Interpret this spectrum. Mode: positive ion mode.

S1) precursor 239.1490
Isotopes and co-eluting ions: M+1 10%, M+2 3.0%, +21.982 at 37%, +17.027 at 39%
63.0911 4
74.0786 3
85.0284 5 C4H5O2+
87.0352 5
88.0385 19
89.0418 45
89.0597 100 C4H9O2+
90.0630 5
90.1098 3
91.1132 11
120.0807 4
121.0876 9
133.0859 9 C6H13O3+
Annotation: Ion C10H23O6+, likely [M+H]+ of C10H22O6; structure open. (p = 0.91). RT = 4.4 min CE 40.
Chance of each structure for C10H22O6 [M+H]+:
  0.31 pentaethylene glycol, OCCOCCOCCOCCOCCO
  0.69 something else

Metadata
Organism: Caenorhabditis elegans
Extract: Unfractionated
Method: positive mode
Treatment: heat shock
Study: Heatshock response of C. elegans using IROA (II)
